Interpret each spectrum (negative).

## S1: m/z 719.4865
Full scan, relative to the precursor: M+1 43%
'78.959': 25 [O3P-],
'152.996': 11 [C3H6O5P-],
'253.217': 100 [C16H29O2-],
'255.233': 41 [C16H31O2-],
'281.249': 5 [C18H33O2-],
'719.489': 5 [C38H72O10P- (precursor)]
-> [M-H]- of PG 16:0_16:1, C38H73O10P (rule-based lipid annotation). RT 110 s. CE 77.

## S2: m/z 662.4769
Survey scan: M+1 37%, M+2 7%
'78.959': 11 [O3P-],
'140.012': 5 [C2H7NO4P-],
'227.202': 100 [C14H27O2-],
'255.233': 38 [C16H31O2-]
-> Lipid: PE 14:0_16:0 (C35H70NO8P, [M-H]-). RT 111 s. CE 77.

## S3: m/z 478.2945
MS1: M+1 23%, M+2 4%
'78.959': 16 [O3P-],
'196.039': 5 [C5H11NO5P-],
'281.249': 100 [C18H33O2-]
-> Fragments are those of a lysophosphatidylethanolamine. Mass fits LPE 18:1, C23H46NO7P, as [M-H]-. RT 111 s. CE 77.

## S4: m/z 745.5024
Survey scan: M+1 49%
'78.959': 32 [O3P-],
'152.996': 10 [C3H6O5P-],
'253.217': 100 [C16H29O2-],
'279.232': 5,
'281.249': 52 [C18H33O2-],
'282.252': 5,
'745.506': 4 [C40H74O10P- (precursor)]
-> PG 16:1_18:1, C40H75O10P, [M-H]-; phosphatidylglycerol (or its isomer BMP) by its class-specific fragments. RT 111 s. CE 77.

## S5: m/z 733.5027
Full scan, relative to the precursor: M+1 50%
'78.959': 27 [O3P-],
'152.996': 13 [C3H6O5P-],
'171.007': 4 [C3H8O6P-],
'241.218': 5 [C15H29O2-],
'253.218': 11 [C16H29O2-],
'255.233': 37 [C16H31O2-],
'267.233': 100 [C17H31O2-],
'269.250': 4,
'281.248': 11 [C18H33O2-],
'733.504': 6 [C39H74O10P- (precursor)]
-> [M-H]- of PG 16:0_17:1, C39H75O10P (rule-based lipid annotation). RT 111 s. CE 77.

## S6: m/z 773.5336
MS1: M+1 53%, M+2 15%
'152.996': 8 [C3H6O5P-],
'281.249': 100 [C18H33O2-]
-> C42H78O10P-; most likely C42H79O10P as [M-H]-. No structure assigned. RT 111 s. CE 77.

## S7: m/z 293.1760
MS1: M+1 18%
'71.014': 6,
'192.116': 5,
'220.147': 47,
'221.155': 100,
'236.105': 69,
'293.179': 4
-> No confident match or formula. RT 111 s. CE 77.

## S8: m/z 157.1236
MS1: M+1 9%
'45.986': 2,
'57.035': 2 [C3H5O-],
'59.014': 13 [C2H3O2-],
'97.066': 8 [C6H9O-],
'113.097': 5 [C7H13O-],
'139.077': 8,
'157.124': 100 [C9H17O2- (precursor)]
-> C9H17O2-; most likely C9H18O2 as [M-H]-. No structure assigned. RT 112 s. CE 77.
Candidates for C9H18O2 [M-H]-, with the chance of each: Heptyl acetate, CCCCCCCOC(C)=O 10% | 7-methyloctanoic acid, CC(C)CCCCCC(=O)O 4% | Perlargonic acid, CCCCCCCCC(=O)O 4% | none of these 82%

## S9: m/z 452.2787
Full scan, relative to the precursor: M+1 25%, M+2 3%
'78.959': 27 [O3P-],
'140.012': 4 [C2H7NO4P-],
'196.038': 11 [C5H11NO5P-],
'255.233': 100 [C16H31O2-]
-> Level 3: LPE 16:0 | C21H44NO7P | [M-H]-. RT 112 s. CE 77.

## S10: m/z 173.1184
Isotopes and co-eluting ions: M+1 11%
'71.051': 7 [C4H7O-],
'127.113': 20 [C8H15O-],
'154.948': 15,
'173.118': 100 [C9H17O3- (precursor)]
-> Ion formula C9H17O3-; adduct and structure open. RT 112 s. CE 77.

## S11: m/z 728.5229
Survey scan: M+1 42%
'78.959': 18 [O3P-],
'140.012': 6 [C2H7NO4P-],
'196.038': 5 [C5H11NO5P-],
'253.218': 5 [C16H29O2-],
'267.233': 100 [C17H31O2-],
'281.249': 46 [C18H33O2-],
'295.263': 5 [C19H35O2-]
-> Level 3: PE 17:1_18:1 | C40H76NO8P | [M-H]-. Double-bond positions are not determined. RT 112 s. CE 77.

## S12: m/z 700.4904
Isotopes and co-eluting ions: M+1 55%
'78.959': 26 [O3P-],
'140.012': 7 [C2H7NO4P-],
'152.997': 6 [C3H6O5P-],
'196.038': 4 [C5H11NO5P-],
'253.217': 100 [C16H29O2-],
'255.232': 10 [C16H31O2-],
'267.233': 84 [C17H31O2-],
'281.250': 25 [C18H33O2-]
-> PE 16:1_17:1, C38H72NO8P, [M-H]-; phosphatidylethanolamine by its class-specific fragments. RT 112 s. CE 77.

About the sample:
Organism: Escherichia coli
Acquired on: Thermo Orbitrap Exploris 240
Sample: time: 2 h; dose: 4x MIC; material: bacterial cell pellet; strain: clinical isolate
Data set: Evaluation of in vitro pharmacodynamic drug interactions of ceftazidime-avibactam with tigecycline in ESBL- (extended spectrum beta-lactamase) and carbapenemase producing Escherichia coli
